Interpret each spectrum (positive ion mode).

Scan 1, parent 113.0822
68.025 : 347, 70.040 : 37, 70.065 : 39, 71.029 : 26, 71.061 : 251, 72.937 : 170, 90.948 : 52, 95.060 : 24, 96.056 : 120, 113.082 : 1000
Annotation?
Likely formula C4H8N4 ([M+H]+, ion C4H9N4+). Class: Organonitrogen compounds. It comes off at 0.3 min.

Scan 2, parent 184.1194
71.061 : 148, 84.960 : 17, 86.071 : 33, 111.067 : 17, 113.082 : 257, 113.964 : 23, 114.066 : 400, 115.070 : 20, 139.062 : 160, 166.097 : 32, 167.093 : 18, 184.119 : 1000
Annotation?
Likely formula C7H13N5O ([M+H]+, ion C7H14N5O+). It comes off at 0.3 min.

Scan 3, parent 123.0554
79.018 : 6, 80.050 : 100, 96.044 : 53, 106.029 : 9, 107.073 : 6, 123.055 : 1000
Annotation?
Nicotinamide, NC(=O)c1cccnc1; C6H6N2O, [M+H]+. No standard was run. Class: Pyridines and derivatives. It comes off at 0.3 min.
Chance of each structure for C6H6N2O [M+H]+: 91% Nicotinamide, NC(=O)c1cccnc1; 9% other

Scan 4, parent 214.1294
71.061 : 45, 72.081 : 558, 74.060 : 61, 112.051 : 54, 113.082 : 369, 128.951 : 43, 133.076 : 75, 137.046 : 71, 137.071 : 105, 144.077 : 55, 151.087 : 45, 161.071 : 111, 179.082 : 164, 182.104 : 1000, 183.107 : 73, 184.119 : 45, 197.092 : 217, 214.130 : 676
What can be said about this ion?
Likely formula C8H15N5O2 ([M+H]+, ion C8H16N5O2+). It comes off at 0.3 min.

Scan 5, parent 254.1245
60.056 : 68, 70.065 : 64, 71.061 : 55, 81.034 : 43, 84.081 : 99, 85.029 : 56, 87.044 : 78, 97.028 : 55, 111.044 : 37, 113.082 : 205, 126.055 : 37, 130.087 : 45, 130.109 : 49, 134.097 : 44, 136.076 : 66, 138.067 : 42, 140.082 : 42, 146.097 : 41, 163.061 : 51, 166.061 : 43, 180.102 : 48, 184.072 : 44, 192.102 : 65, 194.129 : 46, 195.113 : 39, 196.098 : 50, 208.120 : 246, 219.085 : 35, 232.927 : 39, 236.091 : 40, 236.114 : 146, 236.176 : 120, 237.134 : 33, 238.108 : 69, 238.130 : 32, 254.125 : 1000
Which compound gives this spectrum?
Likely formula C10H15N5O3 ([M+H]+, ion C10H16N5O3+). It comes off at 0.4 min.

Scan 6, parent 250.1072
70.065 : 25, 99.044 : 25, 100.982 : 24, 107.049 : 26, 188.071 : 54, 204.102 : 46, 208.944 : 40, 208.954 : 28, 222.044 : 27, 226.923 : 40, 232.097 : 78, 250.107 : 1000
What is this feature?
Composition C13H16NO4+; not identified further. It comes off at 0.5 min.

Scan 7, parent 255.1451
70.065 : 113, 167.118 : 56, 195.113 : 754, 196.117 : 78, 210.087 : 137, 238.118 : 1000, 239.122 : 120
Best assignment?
Likely formula C11H18N4O3 ([M+H]+, ion C11H19N4O3+). It comes off at 0.5 min.
Chance of each structure for C11H18N4O3 [M+H]+: 22% NC(=O)NCCCC1NC(=O)C2CCCN2C1=O (in silico); 78% other

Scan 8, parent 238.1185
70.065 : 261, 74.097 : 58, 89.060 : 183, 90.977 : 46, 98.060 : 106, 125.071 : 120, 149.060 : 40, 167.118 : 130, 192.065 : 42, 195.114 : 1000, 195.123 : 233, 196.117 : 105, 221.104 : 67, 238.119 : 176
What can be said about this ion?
Composition C11H16N3O3+; not identified further. It comes off at 0.5 min.

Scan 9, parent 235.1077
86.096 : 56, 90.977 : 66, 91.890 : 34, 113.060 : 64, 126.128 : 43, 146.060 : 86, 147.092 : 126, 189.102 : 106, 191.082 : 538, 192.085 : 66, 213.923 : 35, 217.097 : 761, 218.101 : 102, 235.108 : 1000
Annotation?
Composition C12H15N2O3+; not identified further. It comes off at 2.8 min.

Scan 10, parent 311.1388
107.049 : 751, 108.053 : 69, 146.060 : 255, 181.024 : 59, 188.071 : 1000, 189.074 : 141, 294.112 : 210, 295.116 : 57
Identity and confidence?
Level 3: C18H18N2O3 | [M+H]+ | O=C(O)C(Cc1c[nH]c2ccccc12)NCc1ccccc1O or isomer. It comes off at 3.0 min.

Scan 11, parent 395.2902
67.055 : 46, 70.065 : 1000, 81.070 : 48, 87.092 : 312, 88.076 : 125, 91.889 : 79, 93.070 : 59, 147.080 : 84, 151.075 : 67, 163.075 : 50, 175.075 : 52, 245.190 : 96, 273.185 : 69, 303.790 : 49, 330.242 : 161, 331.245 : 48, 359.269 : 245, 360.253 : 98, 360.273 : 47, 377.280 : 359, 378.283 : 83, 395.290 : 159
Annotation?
Likely formula C22H38N2O4 ([M+H]+, ion C22H39N2O4+). It comes off at 3.8 min.

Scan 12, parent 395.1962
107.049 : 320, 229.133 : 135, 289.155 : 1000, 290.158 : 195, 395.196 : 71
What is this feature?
Likely formula C23H26N2O4 ([M+H]+, ion C23H27N2O4+). It comes off at 4.1 min.

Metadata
Organism: Homo sapiens
MS platform: Q Exactive
Material: stool
Clinical group: schizophrenia
Method: positive mode, Q Exactive
Dataset: Schizophrenia and aging study
Repository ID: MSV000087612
